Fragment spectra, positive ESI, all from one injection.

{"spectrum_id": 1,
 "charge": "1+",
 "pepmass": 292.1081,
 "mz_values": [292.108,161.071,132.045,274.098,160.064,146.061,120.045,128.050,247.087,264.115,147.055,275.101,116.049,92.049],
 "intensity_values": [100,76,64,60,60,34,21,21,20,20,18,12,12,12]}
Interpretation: Likely formula C17H13N3O2 ([M+H]+, ion C17H14N3O2+). Class: Diazanaphthalenes. (p = 0.97). It comes off at 621 s.
Possible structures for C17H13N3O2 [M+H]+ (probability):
O=C1Nc2ccccc2C1Cc1nc2ccccc2c(=O)[nH]1 (in silico) (0.13)
O=c1c2ccccc2nc2n1C1Nc3ccccc3C1(O)C2 (0.08)
not listed (0.79)
Fragment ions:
92.049 C6H6N+
116.049 C8H6N+ (C9H8N2O2 lost)
120.045 C7H6NO+ (C10H8N2O lost)
128.050 C9H6N+ (C8H8N2O2 lost)
132.045 C8H6NO+ (C9H8N2O lost)
146.061 C9H8NO+ (C8H6N2O lost)
147.055 C8H7N2O+ (C9H7NO lost)
160.064 C9H8N2O+•
161.071 C9H9N2O+ (C8H5NO lost)
247.087 C16H11N2O+ (CH3NO lost)
274.098 C17H12N3O+ (H2O lost)
292.108 C17H14N3O2+ precursor

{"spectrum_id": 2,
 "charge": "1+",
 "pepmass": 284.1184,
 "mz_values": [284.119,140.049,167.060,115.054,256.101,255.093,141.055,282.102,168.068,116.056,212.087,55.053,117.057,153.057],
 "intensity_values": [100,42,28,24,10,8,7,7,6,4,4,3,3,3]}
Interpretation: Level 3: related to the [M+H]+ ion of 1-(Quinolin-8-yl)-9H-pyrido[3,4-b]indole, c1cnc2c(-c3nccc4c3[nH]c3ccccc34)cccc2c1, with -C (-12.0000 Da). Formula C19H13N3, [M+H]+. Treat the relationship as a lead only. It comes off at 634 s.
Fragment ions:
115.054 C9H7+ (C10H7N3 lost)
140.049 C10H6N+ (C9H8N2 lost)
167.060 C11H7N2+ (C8H7N lost)
168.068 C11H8N2+•
256.101 C18H12N2+•
284.119 C19H14N3+ precursor

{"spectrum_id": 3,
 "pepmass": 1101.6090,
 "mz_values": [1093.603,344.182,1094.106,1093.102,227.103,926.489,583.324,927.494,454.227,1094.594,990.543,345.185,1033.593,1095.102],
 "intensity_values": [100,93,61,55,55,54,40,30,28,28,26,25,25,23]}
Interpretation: Not annotated. It comes off at 669 s.

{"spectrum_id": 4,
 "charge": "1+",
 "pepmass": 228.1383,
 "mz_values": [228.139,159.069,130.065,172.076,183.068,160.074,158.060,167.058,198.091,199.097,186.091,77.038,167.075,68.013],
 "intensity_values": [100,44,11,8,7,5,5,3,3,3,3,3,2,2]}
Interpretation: Likely formula C15H17NO ([M+H]+, ion C15H18NO+). Class: Quinolines and derivatives. (p = 0.94). It comes off at 684 s.
Possible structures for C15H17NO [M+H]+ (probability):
2-[(E)-3-methylpent-2-enyl]-1H-quinolin-4-one, CCC(C)=CCc1cc(=O)c2ccccc2[nH]1 (0.18)
CCCC=CCc1cc(=O)c2ccccc2[nH]1 (in silico) (0.07)
not listed (0.75)
Fragment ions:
68.013 C3H2NO+ (C12H16 lost)
77.038 C6H5+ (C9H13NO lost)
130.065 C9H8N+ (C6H10O lost)
158.060 C10H8NO+ (C5H10 lost)
159.069 C10H9NO+•
172.076 C11H10NO+ (C4H8 lost)
186.091 C12H12NO+ (C3H6 lost)
228.139 C15H18NO+ precursor

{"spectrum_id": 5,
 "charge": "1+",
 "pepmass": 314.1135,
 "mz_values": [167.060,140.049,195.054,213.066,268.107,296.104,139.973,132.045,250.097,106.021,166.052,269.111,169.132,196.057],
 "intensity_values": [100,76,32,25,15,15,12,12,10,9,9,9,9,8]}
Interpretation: Likely formula C16H15N3O4 ([M+H]+, ion C16H16N3O4+). (p = 0.95). It comes off at 687 s.
Possible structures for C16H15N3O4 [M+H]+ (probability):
CC(O)C(NC(=O)c1cc2c(cn1)[nH]c1ccccc12)C(=O)O (0.52)
not listed (0.48)
Fragment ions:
132.045 C8H6NO+ (C8H10N2O3 lost)
140.049 C10H6N+ (C6H10N2O4 lost)
167.060 C11H7N2+ (C5H9NO4 lost)
213.066 C12H9N2O2+ (C4H7NO2 lost)
250.097 C15H12N3O+ (CH2O2 + H2O lost)
268.107 C15H14N3O2+ (CH2O2 lost)
296.104 C16H14N3O3+ (H2O lost)

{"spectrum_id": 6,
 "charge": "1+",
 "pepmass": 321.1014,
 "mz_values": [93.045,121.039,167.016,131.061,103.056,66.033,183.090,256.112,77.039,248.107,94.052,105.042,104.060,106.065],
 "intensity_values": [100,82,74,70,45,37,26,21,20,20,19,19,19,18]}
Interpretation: Likely formula C14H16N4O3S ([M+H]+, ion C14H17N4O3S+). (p = 0.93). It comes off at 741 s.
Possible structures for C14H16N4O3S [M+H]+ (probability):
Cc1cnc(C(=O)NCCc2ccc(S(N)(=O)=O)cc2)cn1 (0.29)
not listed (0.71)
Fragment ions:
77.039 C6H5+
93.045 C5H5N2+
94.052 C5H6N2+•
106.065 C7H8N+
121.039 C6H5N2O+
131.061 C8H7N2+ (C6H10N2O3S lost)
167.016 C8H7O2S+ (C6H10N4O lost)
183.090 C9H13NO3+•

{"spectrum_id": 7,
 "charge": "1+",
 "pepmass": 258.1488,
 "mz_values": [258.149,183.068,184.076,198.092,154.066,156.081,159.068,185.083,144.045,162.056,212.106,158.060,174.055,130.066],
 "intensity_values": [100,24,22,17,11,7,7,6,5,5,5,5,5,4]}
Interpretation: Best formula C16H19NO2 as [M+H]+; not identified further. It comes off at 763 s.
Fragment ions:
130.066 C9H8N+ (C7H12O2 lost)
144.045 C9H6NO+ (C7H14O lost)
154.066 C11H8N+ (C5H12O2 lost)
156.081 C11H10N+ (C5H10O2 lost)
158.060 C10H8NO+ (C6H12O lost)
159.068 C10H9NO+•
162.056 C9H8NO2+ (C7H12 lost)
174.055 C10H8NO2+ (C6H12 lost)
183.068 C12H9NO+•
184.076 C12H10NO+ (C4H10O lost)
185.083 C12H11NO+•
198.092 C13H12NO+ (C3H8O lost)
258.149 C16H20NO2+ precursor

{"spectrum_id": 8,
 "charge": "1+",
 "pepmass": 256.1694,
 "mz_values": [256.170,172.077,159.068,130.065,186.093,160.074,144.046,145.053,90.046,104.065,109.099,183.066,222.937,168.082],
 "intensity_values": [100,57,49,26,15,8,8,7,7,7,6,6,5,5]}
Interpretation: Composition C17H22NO+; not identified further. Class: Quinolines and derivatives. (p = 1.00). It comes off at 774 s.
Fragment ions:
90.046 C7H6+•
130.065 C9H8N+ (C8H14O lost)
145.053 C9H7NO+•
159.068 C10H9NO+•
172.077 C11H10NO+ (C6H12 lost)
256.170 C17H22NO+ precursor

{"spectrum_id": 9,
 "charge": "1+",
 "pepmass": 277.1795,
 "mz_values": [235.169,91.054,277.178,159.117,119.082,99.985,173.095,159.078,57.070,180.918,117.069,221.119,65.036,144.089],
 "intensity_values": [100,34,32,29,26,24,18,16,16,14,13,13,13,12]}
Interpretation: Composition C17H25O3+; not identified further. (p = 0.99). It comes off at 795 s.
Fragment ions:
57.070 C4H9+
91.054 C7H7+ (C10H18O3 lost)
159.117 C12H15+ (C5H10O3 lost)
235.169 C15H23O2+ (C2H2O lost)
277.178 C17H25O3+ precursor

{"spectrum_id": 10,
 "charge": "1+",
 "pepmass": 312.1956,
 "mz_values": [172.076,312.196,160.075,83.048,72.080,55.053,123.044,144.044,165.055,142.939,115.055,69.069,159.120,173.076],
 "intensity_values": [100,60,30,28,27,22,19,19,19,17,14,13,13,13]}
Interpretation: Composition C20H26NO2+; not identified further. (p = 0.90). It comes off at 799 s.
Fragment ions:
55.053 C4H7+
72.080 C4H10N+
123.044 C7H7O2+ (C13H19N lost)
144.044 C9H6NO+ (C11H20O lost)
160.075 C10H10NO+ (C10H16O lost)
172.076 C11H10NO+ (C9H16O lost)
312.196 C20H26NO2+ precursor

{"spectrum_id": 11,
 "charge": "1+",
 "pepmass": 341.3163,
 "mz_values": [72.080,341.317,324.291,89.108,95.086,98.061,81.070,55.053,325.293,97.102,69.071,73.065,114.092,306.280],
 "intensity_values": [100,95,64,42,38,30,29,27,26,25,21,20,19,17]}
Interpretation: Composition C20H41N2O2+; not identified further. (p = 0.99). It comes off at 824 s.
Fragment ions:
55.053 C4H7+
72.080 C4H10N+
73.065 C4H9O+
81.070 C6H9+
89.108 C4H13N2+
95.086 C7H11+
97.102 C7H13+
114.092 C6H12NO+
306.280 C20H36NO+ (H2O + NH3 lost)
324.291 C20H38NO2+ (NH3 lost)
341.317 C20H41N2O2+ precursor

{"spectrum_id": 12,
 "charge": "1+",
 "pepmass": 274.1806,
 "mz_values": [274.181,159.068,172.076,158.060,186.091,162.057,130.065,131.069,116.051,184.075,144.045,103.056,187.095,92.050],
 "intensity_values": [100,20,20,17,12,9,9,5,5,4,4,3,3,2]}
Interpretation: Likely formula C17H23NO2 ([M+H]+, ion C17H24NO2+). Class: Quinolines and derivatives. (p = 0.96). It comes off at 846 s.
Possible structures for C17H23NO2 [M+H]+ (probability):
2-n-octyl-4-hydroxyquinoline N-oxide, CCCCCCCCc1cc(O)c2ccccc2[n+]1[O-] (0.23)
2-heptyl-1-methoxy-4(1H)-quinolinone, CCCCCCCc1cc(=O)c2ccccc2n1OC (0.03)
not listed (0.74)
Fragment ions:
92.050 C6H6N+ (C11H18O2 lost)
130.065 C9H8N+ (C8H16O2 lost)
144.045 C9H6NO+ (C8H18O lost)
158.060 C10H8NO+ (C7H16O lost)
159.068 C10H9NO+•
172.076 C11H10NO+ (C6H14O lost)
186.091 C12H12NO+ (C5H12O lost)
274.181 C17H24NO2+ precursor

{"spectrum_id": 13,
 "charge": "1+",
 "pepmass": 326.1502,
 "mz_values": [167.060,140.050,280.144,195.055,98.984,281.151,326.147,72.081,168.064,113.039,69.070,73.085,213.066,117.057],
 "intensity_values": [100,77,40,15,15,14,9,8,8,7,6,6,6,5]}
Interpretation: Likely formula C18H19N3O3 ([M+H]+, ion C18H20N3O3+). (p = 0.97). It comes off at 867 s.
Possible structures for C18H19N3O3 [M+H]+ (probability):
CC(C)CC(NC(=O)c1cc2c(cn1)[nH]c1ccccc12)C(=O)O (0.05)
CCC(C)C(NC(=O)c1cc2c(cn1)[nH]c1ccccc12)C(=O)O (0.05)
not listed (0.90)
Fragment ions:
69.070 C5H9+
72.081 C4H10N+
113.039 C9H5+
140.050 C10H6N+ (C8H14N2O3 lost)
167.060 C11H7N2+ (C7H13NO3 lost)
195.055 C12H7N2O+ (C6H13NO2 lost)
213.066 C12H9N2O2+ (C6H11NO lost)
280.144 C17H18N3O+ (CH2O2 lost)
326.147 C18H20N3O3+ precursor

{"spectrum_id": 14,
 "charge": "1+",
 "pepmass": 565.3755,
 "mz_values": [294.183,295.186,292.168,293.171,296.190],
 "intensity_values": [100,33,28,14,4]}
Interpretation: Composition C36H50N2NaO2+; not identified further. (p = 0.98). It comes off at 898 s.
Fragment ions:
292.168 C18H23NNaO+
294.183 C18H25NNaO+

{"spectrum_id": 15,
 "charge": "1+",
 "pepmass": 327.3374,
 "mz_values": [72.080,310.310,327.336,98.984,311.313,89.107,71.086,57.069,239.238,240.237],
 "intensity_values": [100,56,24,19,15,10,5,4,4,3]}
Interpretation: Formula C20H42N2O, ion [M+H]+. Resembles palmitoylputrescine (C(C)CCCCCCCCCCCCCC(=O)NCCCCN) but not peak for peak; possibly an isomer. Chain isomers are possible. Belongs to Fatty Acyls. It comes off at 931 s.
Fragment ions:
57.069 C4H9+
71.086 C5H11+
72.080 C4H10N+
89.107 C4H13N2+
239.238 C16H31O+ (C4H12N2 lost)
310.310 C20H40NO+ (NH3 lost)
327.336 C20H43N2O+ precursor

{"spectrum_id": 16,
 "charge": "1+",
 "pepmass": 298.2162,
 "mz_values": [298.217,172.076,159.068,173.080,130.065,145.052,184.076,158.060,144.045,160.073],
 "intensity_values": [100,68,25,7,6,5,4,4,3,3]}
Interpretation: Level 3: C20H27NO | [M+H]+ | CCCCCCCCC=CCc1cc(=O)c2ccccc2[nH]1 or isomer Chain, branch and double-bond positions are not determined. It comes off at 937 s.
Fragment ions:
130.065 C9H8N+ (C11H20O lost)
158.060 C10H8NO+ (C10H20 lost)
159.068 C10H9NO+•
172.076 C11H10NO+ (C9H18 lost)
184.076 C12H10NO+ (C8H18 lost)
298.217 C20H28NO+ precursor

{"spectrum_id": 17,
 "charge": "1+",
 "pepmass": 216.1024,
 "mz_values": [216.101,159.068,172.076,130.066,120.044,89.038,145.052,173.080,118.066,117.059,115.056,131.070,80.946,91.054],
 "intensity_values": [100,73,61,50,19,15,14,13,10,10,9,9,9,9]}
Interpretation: Likely formula C13H13NO2 ([M+H]+, ion C13H14NO2+). Class: Quinolines and derivatives. (p = 0.93). It comes off at 938 s.
Possible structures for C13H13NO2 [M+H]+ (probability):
CC(=O)CCc1cc(=O)c2ccccc2[nH]1 (in silico) (0.14)
O=CCCCc1cc(=O)c2ccccc2[nH]1 (in silico) (0.03)
not listed (0.83)
Fragment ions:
89.038 C7H5+ (C6H9NO2 lost)
91.054 C7H7+ (C6H7NO2 lost)
118.066 C8H8N+ (C5H6O2 lost)
120.044 C7H6NO+ (C6H8O lost)
145.052 C9H7NO+•
159.068 C10H9NO+•
172.076 C11H10NO+ (C2H4O lost)
216.101 C13H14NO2+ precursor

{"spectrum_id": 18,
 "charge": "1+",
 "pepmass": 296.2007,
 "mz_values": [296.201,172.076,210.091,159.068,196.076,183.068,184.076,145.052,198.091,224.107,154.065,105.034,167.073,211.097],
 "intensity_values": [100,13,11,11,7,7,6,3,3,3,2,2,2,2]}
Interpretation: The ion is best explained as C20H26NO+. It comes off at 947 s.
Fragment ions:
105.034 C7H5O+ (C13H21N lost)
145.052 C9H7NO+•
154.065 C11H8N+ (C9H18O lost)
159.068 C10H9NO+•
167.073 C12H9N+•
172.076 C11H10NO+ (C9H16 lost)
183.068 C12H9NO+•
184.076 C12H10NO+ (C8H16 lost)
196.076 C13H10NO+ (C7H16 lost)
198.091 C13H12NO+ (C7H14 lost)
210.091 C14H12NO+ (C6H14 lost)
224.107 C15H14NO+ (C5H12 lost)
296.201 C20H26NO+ precursor

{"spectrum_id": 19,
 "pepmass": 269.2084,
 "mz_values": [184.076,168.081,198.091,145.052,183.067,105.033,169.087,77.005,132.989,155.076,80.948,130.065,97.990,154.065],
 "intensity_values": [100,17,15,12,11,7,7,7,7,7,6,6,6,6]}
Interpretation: Unknown. It comes off at 958 s.

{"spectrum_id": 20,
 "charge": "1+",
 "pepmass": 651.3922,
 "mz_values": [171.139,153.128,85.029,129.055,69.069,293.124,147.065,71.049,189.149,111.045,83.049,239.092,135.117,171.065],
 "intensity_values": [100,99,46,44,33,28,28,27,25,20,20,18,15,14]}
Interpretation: Likely formula C32H58O13 ([M+H]+, ion C32H59O13+). (p = 0.98). It comes off at 971 s.
Possible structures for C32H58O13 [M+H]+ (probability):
Rha-Rha-C10-C10, CCCCCCCC(CC(=O)O)OC(=O)CC(CCCCCCC)OC1OC(C)C(O)C(O)C1OC1OC(C)C(O)C(O)C1O (0.19)
CCCCCCCC(CC(=O)O)OC(=O)CC(CCCCCCC)OC1OC(C)C(O)C(OC2OC(C)C(O)C(O)C2O)C1O (0.05)
not listed (0.76)
Fragment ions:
69.069 C5H9+
71.049 C4H7O+
83.049 C5H7O+
85.029 C4H5O2+
111.045 C6H7O2+
129.055 C6H9O3+
135.117 C10H15+
147.065 C6H11O4+
153.128 C10H17O+
171.065 C8H11O4+
171.139 C10H19O2+
189.149 C10H21O3+
239.092 C12H15O5+
293.124 C12H21O8+

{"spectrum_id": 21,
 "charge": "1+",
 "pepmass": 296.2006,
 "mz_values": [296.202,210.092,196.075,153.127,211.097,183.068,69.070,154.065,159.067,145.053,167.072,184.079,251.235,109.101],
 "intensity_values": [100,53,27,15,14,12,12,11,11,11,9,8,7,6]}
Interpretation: Composition C20H26NO+; not identified further. (p = 0.98). It comes off at 972 s.
Fragment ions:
69.070 C5H9+
109.101 C8H13+ (C12H13NO lost)
145.053 C9H7NO+•
153.127 C10H17O+ (C10H9N lost)
154.065 C11H8N+ (C9H18O lost)
167.072 C12H9N+•
183.068 C12H9NO+•
196.075 C13H10NO+ (C7H16 lost)
210.092 C14H12NO+ (C6H14 lost)
296.202 C20H26NO+ precursor

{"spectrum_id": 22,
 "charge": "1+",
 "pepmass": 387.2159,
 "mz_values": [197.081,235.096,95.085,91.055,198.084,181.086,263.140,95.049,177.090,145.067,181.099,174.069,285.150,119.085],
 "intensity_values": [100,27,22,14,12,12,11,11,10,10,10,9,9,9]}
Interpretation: Composition C23H31O5+; not identified further. (p = 0.94). It comes off at 986 s.
Fragment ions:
91.055 C7H7+
95.049 C6H7O+
95.085 C7H11+
181.086 C10H13O3+
197.081 C10H13O4+ (C13H18O lost)
235.096 C13H15O4+ (C10H16O lost)
285.150 C18H21O3+ (C5H10O2 lost)

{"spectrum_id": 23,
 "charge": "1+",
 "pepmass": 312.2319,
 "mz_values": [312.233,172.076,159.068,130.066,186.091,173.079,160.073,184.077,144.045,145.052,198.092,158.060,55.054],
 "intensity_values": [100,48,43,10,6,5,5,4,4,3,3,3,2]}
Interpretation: Likely formula C21H29NO ([M+H]+, ion C21H30NO+). Class: Quinolines and derivatives. (p = 0.94). It comes off at 987 s.
Possible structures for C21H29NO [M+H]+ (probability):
2-(3'-(2'-hexylcyclopropyl)propyl)-4-hydroxyquinoline, CCCCCCC1CC1CCCc1cc(=O)c2ccccc2[nH]1 (0.08)
CCCCCCCCCC=CCc1cc(=O)c2ccccc2[nH]1 (in silico) (0.07)
not listed (0.85)
Fragment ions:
130.066 C9H8N+ (C12H22O lost)
144.045 C9H6NO+ (C12H24 lost)
158.060 C10H8NO+ (C11H22 lost)
159.068 C10H9NO+•
172.076 C11H10NO+ (C10H20 lost)
184.077 C12H10NO+ (C9H20 lost)
186.091 C12H12NO+ (C9H18 lost)
198.092 C13H12NO+ (C8H18 lost)
312.233 C21H30NO+ precursor

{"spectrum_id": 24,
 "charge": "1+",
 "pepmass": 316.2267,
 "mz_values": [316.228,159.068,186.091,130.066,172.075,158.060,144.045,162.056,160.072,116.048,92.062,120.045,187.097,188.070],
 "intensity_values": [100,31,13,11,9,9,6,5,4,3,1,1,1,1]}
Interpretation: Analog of 2-Nonylquinolin-4(1h)-One (CCCCCCCCCc1cc(=O)c2ccccc2[nH]1); mass difference +44.0262, +C2H4O. Likely C20H29NO2, observed as [M+H]+. Treat the relationship as a lead only. It comes off at 999 s.
Fragment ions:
120.045 C7H6NO+ (C13H24O lost)
130.066 C9H8N+ (C11H22O2 lost)
144.045 C9H6NO+ (C11H24O lost)
158.060 C10H8NO+ (C10H22O lost)
159.068 C10H9NO+•
162.056 C9H8NO2+ (C11H22 lost)
186.091 C12H12NO+ (C8H18O lost)
188.070 C11H10NO2+ (C9H20 lost)
316.228 C20H30NO2+ precursor

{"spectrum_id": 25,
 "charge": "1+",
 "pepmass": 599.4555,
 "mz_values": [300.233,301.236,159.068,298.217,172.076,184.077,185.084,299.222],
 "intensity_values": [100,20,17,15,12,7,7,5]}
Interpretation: Composition C40H59N2O2+; not identified further. Class: Quinolines and derivatives. (p = 0.95). It comes off at 1005 s.
Fragment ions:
159.068 C10H9NO+•
172.076 C11H10NO+
184.077 C12H10NO+
298.217 C20H28NO+
300.233 C20H30NO+

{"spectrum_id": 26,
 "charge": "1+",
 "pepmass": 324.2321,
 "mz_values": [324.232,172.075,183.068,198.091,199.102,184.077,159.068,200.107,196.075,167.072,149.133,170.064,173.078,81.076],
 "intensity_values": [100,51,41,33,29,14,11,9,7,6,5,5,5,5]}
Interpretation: Composition C22H30NO+; not identified further. Class: Quinolines and derivatives. (p = 0.95). It comes off at 1012 s.
Fragment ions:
149.133 C11H17+ (C11H13NO lost)
159.068 C10H9NO+•
172.075 C11H10NO+ (C11H20 lost)
183.068 C12H9NO+•
184.077 C12H10NO+ (C10H20 lost)
196.075 C13H10NO+ (C9H20 lost)
198.091 C13H12NO+ (C9H18 lost)
324.232 C22H30NO+ precursor

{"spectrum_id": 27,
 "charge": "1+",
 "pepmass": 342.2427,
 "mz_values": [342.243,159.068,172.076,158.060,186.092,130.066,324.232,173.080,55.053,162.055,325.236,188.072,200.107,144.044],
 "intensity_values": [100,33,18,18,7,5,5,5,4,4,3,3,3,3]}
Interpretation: Likely formula C22H31NO2 ([M+H]+, ion C22H32NO2+). Class: Quinolines and derivatives. (p = 0.94). It comes off at 1026 s.
Fragment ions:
55.053 C4H7+
130.066 C9H8N+
144.044 C9H6NO+ (C13H26O lost)
158.060 C10H8NO+ (C12H24O lost)
159.068 C10H9NO+•
162.055 C9H8NO2+ (C13H24 lost)
172.076 C11H10NO+ (C11H22O lost)
186.092 C12H12NO+ (C10H20O lost)
200.107 C13H14NO+ (C9H18O lost)
324.232 C22H30NO+ (H2O lost)
342.243 C22H32NO2+ precursor

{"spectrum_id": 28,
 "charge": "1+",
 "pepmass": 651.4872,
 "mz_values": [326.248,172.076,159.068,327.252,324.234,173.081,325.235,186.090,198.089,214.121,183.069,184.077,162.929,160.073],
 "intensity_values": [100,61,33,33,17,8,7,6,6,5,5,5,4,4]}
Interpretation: Composition C44H63N2O2+; not identified further. (p = 0.91). It comes off at 1030 s.
Fragment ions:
159.068 C10H9NO+•
172.076 C11H10NO+
184.077 C12H10NO+
324.234 C22H30NO+
326.248 C22H32NO+

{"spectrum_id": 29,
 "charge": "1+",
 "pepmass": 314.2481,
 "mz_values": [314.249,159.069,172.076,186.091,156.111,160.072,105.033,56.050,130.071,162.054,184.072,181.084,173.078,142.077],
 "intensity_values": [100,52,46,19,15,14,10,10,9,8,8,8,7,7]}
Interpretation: Likely formula C21H31NO ([M+H]+, ion C21H32NO+). Class: Quinolines and derivatives. (p = 0.93). It comes off at 1059 s.
Possible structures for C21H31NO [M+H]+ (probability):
2-Dodecyl-1H-quinolin-4-one, CCCCCCCCCCCCc1cc(=O)c2ccccc2[nH]1 (0.42)
not listed (0.58)
Fragment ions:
56.050 C3H6N+
142.077 C11H10+•
159.069 C10H9NO+•
172.076 C11H10NO+ (C10H22 lost)
186.091 C12H12NO+ (C9H20 lost)
314.249 C21H32NO+ precursor

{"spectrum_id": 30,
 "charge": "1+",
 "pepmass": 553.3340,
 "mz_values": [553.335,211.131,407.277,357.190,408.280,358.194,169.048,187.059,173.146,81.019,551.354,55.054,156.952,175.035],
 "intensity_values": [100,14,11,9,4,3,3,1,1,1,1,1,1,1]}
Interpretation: Likely formula C28H50O9 ([M+Na]+, ion C28H50NaO9+). Class: Fatty Acyls. (p = 0.95). It comes off at 1069 s.
Possible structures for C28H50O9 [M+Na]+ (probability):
CCCCCCC=CCC(CC(=O)OC(CCCCCCC)CC(=O)O)OC1OC(C)C(O)C(O)C1O (0.12)
CCCCCCCC=CC(CC(=O)O)OC(=O)CC(CCCCCCC)OC1OC(C)C(O)C(O)C1O (in silico) (0.11)
not listed (0.77)
Fragment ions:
55.054 C4H7+
81.019 CH5O4+
169.048 C6H10NaO4+
187.059 C6H12NaO5+
211.131 C10H20NaO3+
407.277 C22H40NaO5+ (C6H10O4 lost)
553.335 C28H50NaO9+ precursor

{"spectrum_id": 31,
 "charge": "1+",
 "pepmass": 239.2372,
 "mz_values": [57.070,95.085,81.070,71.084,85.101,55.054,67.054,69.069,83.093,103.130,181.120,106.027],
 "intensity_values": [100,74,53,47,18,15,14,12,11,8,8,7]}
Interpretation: Composition C16H31O+; not identified further. Class: Fatty Acyls. (p = 1.00). It comes off at 1200 s.
Fragment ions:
55.054 C4H7+ (C12H24O lost)
57.070 C4H9+ (C12H22O lost)
67.054 C5H7+ (C11H24O lost)
81.070 C6H9+ (C10H22O lost)
85.101 C6H13+ (C10H18O lost)
95.085 C7H11+ (C9H20O lost)

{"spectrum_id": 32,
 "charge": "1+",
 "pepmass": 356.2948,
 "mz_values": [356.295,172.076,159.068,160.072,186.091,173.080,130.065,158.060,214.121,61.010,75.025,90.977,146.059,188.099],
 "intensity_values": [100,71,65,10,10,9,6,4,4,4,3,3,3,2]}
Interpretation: Likely formula C24H37NO ([M+H]+, ion C24H38NO+). Class: Quinolines and derivatives. (p = 0.97). It comes off at 1215 s.
Possible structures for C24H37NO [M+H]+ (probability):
CCCCCCCCCCCCCCCc1cc(=O)c2ccccc2[nH]1 (in silico) (0.16)
not listed (0.84)
Fragment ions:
130.065 C9H8N+
158.060 C10H8NO+ (C14H30 lost)
159.068 C10H9NO+•
172.076 C11H10NO+ (C13H28 lost)
186.091 C12H12NO+ (C12H26 lost)
356.295 C24H38NO+ precursor

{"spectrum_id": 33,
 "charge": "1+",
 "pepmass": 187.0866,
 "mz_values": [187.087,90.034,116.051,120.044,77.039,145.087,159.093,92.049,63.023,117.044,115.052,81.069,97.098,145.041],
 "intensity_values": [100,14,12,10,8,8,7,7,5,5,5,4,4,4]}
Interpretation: [M+H]+ of C11H10N2O: Deoxyvasicinone, O=c1c2ccccc2nc2n1CCC2. Class: Diazanaphthalenes. (p = 0.93). It comes off at 1215 s.
Possible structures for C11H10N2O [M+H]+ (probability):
Deoxyvasicinone, O=c1c2ccccc2nc2n1CCC2 (0.93)
not listed (0.07)
Fragment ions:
63.023 C5H3+ (C6H8N2O lost)
77.039 C6H5+ phenyl
90.034 C6H4N+ (C5H7NO lost)
92.049 C6H6N+ (C5H5NO lost)
117.044 C7H5N2+ (C4H6O lost)
120.044 C7H6NO+ (C4H5N lost)
145.041 C8H5N2O+ (C3H6 lost)
159.093 C10H11N2+ (CO lost)
187.087 C11H11N2O+ precursor

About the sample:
Source: Pseudomonas aeruginosa
Instrument: timsTOF Pro
Preparation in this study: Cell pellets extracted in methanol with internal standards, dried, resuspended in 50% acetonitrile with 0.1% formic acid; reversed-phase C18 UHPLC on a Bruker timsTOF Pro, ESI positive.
Sample: material: bacterial cell pellet; method: reversed-phase C18 LC-MS, ESI positive, timsTOF Pro; time: grown to OD600 about 2; strain: isolate Psae1837; medium: LB medium; extract: methanol
Data set: Pseudomonas aeruginosa clinical isolates
Repository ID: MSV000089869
